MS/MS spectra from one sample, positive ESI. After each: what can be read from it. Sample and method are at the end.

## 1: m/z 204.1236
84.0823, 129
85.0289, 999 C4H5O2+
102.0918, 704 C5H12NO+
133.0089, 53
144.1015, 177 C7H14NO2+ (loss of C2H4O2)
178.9684, 65
202.1804, 165
204.1259, 65
What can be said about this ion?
Composition C9H18NO4+; not identified further. (p = 1.00). RT = 22 s

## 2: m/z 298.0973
103.0571, 53 C5H11S+
120.0805, 182 C8H10N+
130.0842, 59
136.0622, 999 C5H6N5+
137.0656, 48
147.1135, 50
164.0941, 122 C7H10N5+
Best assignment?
C11H16N5O3S+; most likely C11H15N5O3S as [M+H]+. No structure assigned. (p = 0.96). RT = 59 s.
Structure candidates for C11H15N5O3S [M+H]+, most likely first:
  5'-methylthioadenosine, CSCC1OC(n2cnc3c(N)ncnc32)C(O)C1O, p=0.26
  CC1(n2cnc3c(N)ncnc32)OC(CO)C(O)C1S, p=0.03
  other, p=0.71

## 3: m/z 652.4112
89.0606, 599 C4H9O2+
110.0707, 218
129.1032, 251
133.0854, 999 C6H13O3+
177.1132, 674 C8H17O4+
221.1410, 225 C13H19NO2+•
223.1595, 167
622.0225, 212
635.3804, 423
649.2716, 165
652.4107, 139 C28H62NO15+ precursor
Identity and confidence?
Composition C28H62NO15+; not identified further. Likely class: Organooxygen compounds. (p = 0.94). RT = 208 s

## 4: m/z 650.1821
84.0806, 70 C5H10N+
86.0959, 174 C5H12N+
110.0709, 191 C5H8N3+
120.0809, 169 C8H10N+
129.1005, 141
130.1037, 51
155.0683, 43
159.0774, 47 C6H11N2O3+
171.1126, 66 C8H15N2O2+
185.1674, 128
187.1467, 51
201.1217, 66 C7H16F3N2O+
216.1326, 50 C7H17F3N3O+
284.1233, 53
518.1398, 140 C22H19F3N7O5+
519.1475, 65
531.1544, 87 C24H24FN4O9+
546.1477, 42
555.1449, 47
559.1541, 53 C25H22F3N6O6+ (loss of C2H5NO3)
590.1611, 66 C25H23F3N7O7+ (loss of C2H4O2)
591.1797, 231 C26H26F3N6O7+ (loss of CHNO2)
592.1707, 96 C25H26F2N6O9+•
619.1621, 210 C26H24F3N7O8+•
620.1566, 61
648.1814, 70
650.1848, 999
What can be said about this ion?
Ion C27H27F3N7O9+; neutral C27H26F3N7O9, RDBE 17; structure open. RT = 261 s

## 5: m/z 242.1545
91.0550, 123 C7H7+
98.0606, 125 C5H8NO+
115.0545, 54 C9H7+
128.0607, 57
129.0700, 444 C10H9+
130.0698, 70
131.0856, 999 C10H11+
132.0881, 135
157.1017, 167 C12H13+ (loss of C4H7NO)
Annotation?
Composition C16H20NO+; not identified further. (p = 1.00). RT = 303 s

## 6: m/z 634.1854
557.1638, 138
558.1625, 47
574.1607, 41
590.1621, 40
591.1660, 46
614.1806, 54 C26H30F2N3O12+ (loss of HF)
616.1777, 999 C26H29F3N3O11+ (loss of H2O)
617.1812, 412
618.1832, 103
632.1726, 278
634.1826, 96 C26H31F3N3O12+ precursor
Which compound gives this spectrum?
C26H31F3N3O12+ fits the precursor and fragments; [M+H]+ of C26H30F3N3O12. Structure not assigned. RT = 341 s

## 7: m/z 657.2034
557.1631, 115
558.1667, 41
614.1816, 70
616.1775, 999 C33H23FN7O5+ (loss of C2H3N)
617.1801, 455
618.1830, 80
Identity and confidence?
The ion is best explained as C35H26FN8O5+. RT = 344 s

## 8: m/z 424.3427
85.0288, 651 C4H5O2+
95.0847, 28
97.1007, 26 C7H13+
133.1020, 38 C10H13+
144.1022, 176 C7H14NO2+
147.1163, 36 C11H15+
424.3423, 999 C25H46NO4+ precursor
Identity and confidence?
[M]+ of CAR 18:2, C25H46NO4. (p = 0.93). RT = 394 s

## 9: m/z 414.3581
85.0299, 63
283.2630, 999 C18H35O2+
284.2679, 134
297.2821, 202
414.3590, 76 C24H48NO4+ precursor
Which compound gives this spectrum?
Composition C24H48NO4+; not identified further. Likely class: Fatty Acyls. (p = 0.99). RT = 430 s

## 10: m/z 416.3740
88.0759, 52 C4H10NO+
114.0913, 98 C6H12NO+
132.1023, 942 C6H14NO2+
133.1053, 64
150.1125, 90 C6H16NO3+
311.2946, 999 C20H39O2+
312.2985, 237
416.3737, 326 C24H50NO4+ precursor
What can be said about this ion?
Composition C24H50NO4+; not identified further. Likely class: Fatty Acyls. (p = 1.00). RT = 441 s

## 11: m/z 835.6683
86.0973, 113 C5H12N+
120.9658, 58
146.9823, 158 C2H5NaO4P+
184.0746, 966
207.9975, 90
226.9530, 153
341.3137, 45
362.9328, 61
649.5227, 217
650.5250, 54
651.5373, 186 C39H74NO4P+•
652.6022, 515
653.5512, 107
653.6054, 254
654.6118, 90
655.5622, 172
747.4854, 110
748.4926, 45
768.4911, 91
769.4972, 79
776.4636, 44
776.5963, 809 C44H84NNaO6P+ (loss of C3H9N)
777.5972, 377
778.6028, 171
779.6049, 49
832.5921, 69
833.5723, 41
835.6677, 999 C47H93N2NaO6P+ precursor
What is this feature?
Composition C47H93N2NaO6P+; not identified further. Likely class: Sphingolipids. (p = 0.93). RT = 527 s

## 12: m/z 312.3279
88.0761, 125 C4H10NO+
184.8897, 25
312.3273, 999 C20H42NO+ precursor
What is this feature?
Composition C20H42NO+; not identified further. (p = 0.93). RT = 529 s

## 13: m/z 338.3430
69.0706, 427 C5H9+
79.0549, 173
81.0704, 399 C6H9+
83.0862, 817 C6H11+
85.1022, 129 C6H13+
86.0598, 127 C4H8NO+
93.0709, 307 C7H9+
95.0861, 425 C7H11+
97.0653, 364 C6H9O+
97.1016, 999 C7H13+
100.0762, 589 C5H10NO+
107.0858, 407 C8H11+
109.1020, 390 C8H13+
111.0807, 410 C7H11O+
111.1170, 356 C8H15+
114.0920, 411 C6H12NO+
121.1022, 512 C9H13+
123.1169, 212 C9H15+
125.0960, 393 C8H13O+
128.1075, 301 C7H14NO+
135.1177, 850 C10H15+
137.1351, 120
139.1136, 366
142.1229, 257 C8H16NO+
149.1331, 625 C11H17+
153.1275, 171 C10H17O+
156.1387, 204 C9H18NO+
163.1474, 378 C12H19+
167.1442, 160 C11H19O+
170.1553, 138
181.1601, 160
205.1948, 120
296.3315, 186
303.3066, 283
321.3185, 267
338.3446, 680 C22H44NO+ precursor
Which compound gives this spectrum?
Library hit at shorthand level: FA 22:1 amide | C22H43NO | [M+H]+. Belongs to fatty acid amide. RT = 550 s

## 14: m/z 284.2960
70.0676, 50
84.0813, 137 C5H10N+
98.0984, 47
266.2843, 177 C18H36N+ (loss of H2O)
284.2962, 999 C18H38NO+ precursor
Which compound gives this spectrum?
C18H38NO+; most likely C18H37NO as [M+H]+. No structure assigned. (p = 0.99). RT = 558 s

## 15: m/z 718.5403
83.0868, 42
85.1004, 51 C6H13+
90.9767, 56
95.0865, 72 C7H11+
109.1040, 61
158.9661, 104
200.9524, 50
226.9530, 273
239.2385, 92
243.9388, 45
255.2322, 186 C16H31O2+
256.2363, 81
265.2546, 141
283.2644, 304 C18H35O2+
284.2673, 112
313.2791, 88
320.8621, 42
341.3261, 54
380.3146, 46
574.4854, 44 C36H64NO4+
577.5186, 999 C37H69O4+
578.5244, 424
579.5249, 65
715.4518, 51
715.4988, 189
716.4977, 54
716.8082, 72
Identity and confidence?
phosphatidylethanolamine; PE 34:1; C39H76NO8P; [M+H]+. RT = 596 s

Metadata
Organism: Mus musculus
MS platform: impact
Preparation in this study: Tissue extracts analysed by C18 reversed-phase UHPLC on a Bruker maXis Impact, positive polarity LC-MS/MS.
Treatment: Candida colonization
Material: vagina
Method: C18 RP-UHPLC positive maXis Impact
